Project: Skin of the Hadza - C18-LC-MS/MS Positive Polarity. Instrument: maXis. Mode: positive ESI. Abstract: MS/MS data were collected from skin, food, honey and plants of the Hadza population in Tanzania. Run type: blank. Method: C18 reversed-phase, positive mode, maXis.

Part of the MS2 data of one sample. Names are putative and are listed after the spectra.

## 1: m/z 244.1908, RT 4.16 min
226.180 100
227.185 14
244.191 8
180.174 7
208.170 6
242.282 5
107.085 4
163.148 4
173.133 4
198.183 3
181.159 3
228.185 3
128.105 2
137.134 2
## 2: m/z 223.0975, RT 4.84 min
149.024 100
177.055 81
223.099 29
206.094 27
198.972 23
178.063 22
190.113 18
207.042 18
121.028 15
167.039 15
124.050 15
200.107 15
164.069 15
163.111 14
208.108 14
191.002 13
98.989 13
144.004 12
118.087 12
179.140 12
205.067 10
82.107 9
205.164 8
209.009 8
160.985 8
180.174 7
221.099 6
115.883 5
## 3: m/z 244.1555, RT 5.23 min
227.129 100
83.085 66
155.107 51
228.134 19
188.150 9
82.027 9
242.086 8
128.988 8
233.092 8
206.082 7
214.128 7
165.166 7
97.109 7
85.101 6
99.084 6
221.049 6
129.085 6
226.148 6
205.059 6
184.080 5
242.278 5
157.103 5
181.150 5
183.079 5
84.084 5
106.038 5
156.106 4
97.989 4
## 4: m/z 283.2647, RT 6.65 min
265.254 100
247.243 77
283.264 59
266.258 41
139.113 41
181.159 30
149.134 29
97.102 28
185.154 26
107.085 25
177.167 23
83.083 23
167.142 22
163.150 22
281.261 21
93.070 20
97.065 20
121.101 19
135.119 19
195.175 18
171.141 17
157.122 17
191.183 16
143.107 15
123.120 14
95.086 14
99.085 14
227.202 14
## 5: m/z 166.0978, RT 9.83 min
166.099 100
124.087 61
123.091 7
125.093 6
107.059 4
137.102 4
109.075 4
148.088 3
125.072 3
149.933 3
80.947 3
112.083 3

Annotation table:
1 (244.1908): Ion C13H26NO3+, likely [M+H]+ of C13H25NO3; structure open.
Peak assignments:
  244.191 C13H26NO3+ precursor
  226.180 C13H24NO2+ (H2O lost)
  208.170 C13H22NO+ (2 H2O lost)
  180.174 C12H22N+ (CH2O2 + H2O lost)
  107.085 C8H11+ (C5H15NO3 lost)
2 (223.0975): Ion C12H15O4+, likely [M+H]+ of C12H14O4; structure open.
Possible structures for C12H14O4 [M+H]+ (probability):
  Diethyl phthalate, CCOC(=O)c1ccccc1C(=O)OCC 0.35
  2,2-diethoxy-1-benzofuran-3-one, CCOC1(OCC)Oc2ccccc2C1=O 0.03
  Monobutyl phthalate, CCCCOC(=O)c1ccccc1C(=O)O 0.03
  not listed 0.59
Peak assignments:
  223.099 C12H15O4+ precursor
  177.055 C10H9O3+ (C2H6O lost)
  149.024 C8H5O3+ (C4H10O lost)
  121.028 C7H5O2+ (C5H10O2 lost)
3 (244.1555): Ion formula C12H22NO4+; adduct and structure open.
Possible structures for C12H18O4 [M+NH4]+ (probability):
  1,6-Bis(acryloyloxy)hexane, C=CC(=O)OCCCCCCOC(=O)C=C 0.14
  not listed 0.86
Peak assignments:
  227.129 C12H19O4+ (NH3 lost)
  155.107 C9H15O2+ (C3H7NO2 lost)
  97.989 C3NO3+ (C9H22O lost)
  85.101 C6H13+ (C6H9NO4 lost)
  83.085 C6H11+ (C6H11NO4 lost)
4 (283.2647): Ion formula C18H35O2+; adduct and structure open.
Peak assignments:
  265.254 C18H33O+ (H2O lost)
  247.243 C18H31+ (2 H2O lost)
  227.202 C14H27O2+ (C4H8 lost)
  195.175 C13H23O+ (C5H12O lost)
  185.154 C11H21O2+ (C7H14 lost)
  181.159 C12H21O+ (C6H14O lost)
  157.122 C9H17O2+ (C9H18 lost)
  149.134 C11H17+ (C7H18O2 lost)
  143.107 C8H15O2+ (C10H20 lost)
  139.113 C9H15O+ (C9H20O lost)
  121.101 C9H13+ (C9H22O2 lost)
  107.085 C8H11+ (C10H24O2 lost)
  97.102 C7H13+ (C11H22O2 lost)
  97.065 C6H9O+ (C12H26O lost)
  95.086 C7H11+ (C11H24O2 lost)
  93.070 C7H9+ (C11H26O2 lost)
5 (166.0978): Ion C8H12N3O+, likely [M+H]+ of C8H11N3O; structure open.
Possible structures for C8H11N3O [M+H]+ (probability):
  N-(4,6-dimethylpyrimidin-2-yl)acetamide, CC(=O)Nc1nc(C)cc(C)n1 0.05
  N-(2,5-dimethylpyrimidin-4-yl)acetamide, CC(=O)Nc1nc(C)ncc1C (in silico) 0.05
  not listed 0.90
Peak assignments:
  166.099 C8H12N3O+ precursor
  148.088 C8H10N3+ (H2O lost)
  125.072 C6H9N2O+ (C2H3N lost)
  124.087 C6H10N3+ (C2H2O lost)
  123.091 C7H11N2+ (HNCO lost)
  107.059 C6H7N2+ (C2H5NO lost)
